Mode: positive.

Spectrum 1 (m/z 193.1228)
s, above 40% of base peak:
147.1171 [C11H15+ loss of CH2O2] / 151.1119 [C10H15O+ loss of C2H2O]
m, 10-40%:
107.0856 [C8H11+ loss of C4H6O2] / 119.0858 [C9H11+ loss of C3H6O2] / 123.1170 [C9H15+ loss of C3H2O2] / 133.1015 [C10H13+ loss of C2H4O2] / 135.0444 [C8H7O2+ loss of C4H10] / 135.0808 [C9H11O+ loss of C3H6O] / 137.0964 [C9H13O+ loss of C3H4O] / 175.1120 [C12H15O+ loss of H2O] / 193.1228 [C12H17O2+ (precursor)]
w, below 10%:
81.0701 [C6H9+ loss of C6H8O2] / 85.0285 [C4H5O2+ loss of C8H12] / 89.0597 / 93.0700 [C7H9+ loss of C5H8O2] / 95.0855 [C7H11+ loss of C5H6O2] / 97.0650 [C6H9O+ loss of C6H8O] / 105.0701 [C8H9+ loss of C4H8O2] / 109.0650 [C7H9O+ loss of C5H8O] / 109.1013 [C8H13+ loss of C4H4O2] / 119.0494 [C8H7O+ loss of C4H10O] / 121.1013 / 123.0806 / 135.1171 [C10H15+ loss of C2H2O2] / 148.1202 / 149.0962 [C10H13O+ loss of C2H4O] / 152.1152 / 153.0910 [C9H13O2+ loss of C3H4]
Annotation: Composition C12H17O2+; not identified further. RT = 2.7 min

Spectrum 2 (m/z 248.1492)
s, above 40% of base peak:
97.0649 [C6H9O+ loss of C5H13NO4] / 101.0599 [C5H9O2+ loss of C6H13NO3] / 113.0599 [C6H9O2+ loss of C5H13NO3] / 125.0964 [C8H13O+ loss of C3H9NO4] / 148.1204 / 152.1153 / 212.1366
m, 10-40%:
59.0496 [C3H7O+ loss of C8H15NO4] / 85.0650 [C5H9O+ loss of C6H13NO4] / 95.0856 [C7H11+ loss of C4H11NO5] / 99.0443 [C5H7O2+ loss of C6H15NO3] / 102.0632 / 107.0857 [C8H11+ loss of C3H11NO5] / 111.0807 [C7H11O+ loss of C4H11NO4] / 119.0858 [C9H11+ loss of C2H11NO5] / 120.0892 / 121.1016 / 123.0807 / 137.0964 [C9H13O+ loss of C2H9NO4] / 147.1172 / 151.1119 [C10H15O+ loss of CH7NO4] / 153.0912 [C9H13O2+ loss of C2H9NO3] / 167.1068 [C10H15O2+ loss of CH7NO3] / 185.1178 [C10H17O3+ loss of CH5NO2] / 194.1263 / 195.1385 / 213.1124 [C11H17O4+ loss of H2O + NH3] / 213.1389
Annotation: Ion C11H22NO5+, likely [M+NH4]+ of C11H18O5; structure open. RT = 2.7 min

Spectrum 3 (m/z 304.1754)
s, above 40% of base peak:
97.0649 [C6H9O+] / 123.0806 / 141.0913 [C8H13O2+ loss of C6H13NO4] / 169.0860 [C9H13O3+ loss of C5H13NO3]
m, 10-40%:
71.0494 [C4H7O+] / 74.0967 / 81.0700 [C6H9+] / 93.0699 [C7H9+] / 95.0856 [C7H11+] / 99.0442 [C5H7O2+] / 99.0805 [C6H11O+] / 101.0599 [C5H9O2+] / 107.0857 [C8H11+ loss of C6H15NO6] / 109.0650 [C7H9O+ loss of C7H17NO5] / 111.0443 [C6H7O2+ loss of C8H19NO4] / 111.0806 [C7H11O+ loss of C7H15NO5] / 113.0598 [C6H9O2+ loss of C8H17NO4] / 115.0756 [C6H11O2+ loss of C8H15NO4] / 121.1015 / 125.0600 [C7H9O2+ loss of C7H17NO4] / 127.0756 [C7H11O2+ loss of C7H15NO4] / 137.0963 [C9H13O+ loss of C5H13NO5] / 139.0756 [C8H11O2+ loss of C6H15NO4] / 151.0755 [C9H11O2+ loss of C5H15NO4] / 153.0911 [C9H13O2+ loss of C5H13NO4] / 165.0912 [C10H13O2+ loss of C4H13NO4] / 167.1067 [C10H15O2+ loss of C4H11NO4] / 183.1021 [C10H15O3+ loss of C4H11NO3]
Annotation: Composition C14H26NO6+; not identified further. RT = 2.7 min

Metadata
Organism or sample type: Mus musculus
MS platform: Q Exactive
Study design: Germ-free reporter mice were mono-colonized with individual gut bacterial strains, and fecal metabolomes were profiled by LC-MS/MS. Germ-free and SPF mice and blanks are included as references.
Sample: treatment: mono-colonized with Lactobacillus reuteri; material: feces
Data set: Mono-Colonized GF Reporter Mice
Tags: Germ-free, Mouse
Accession: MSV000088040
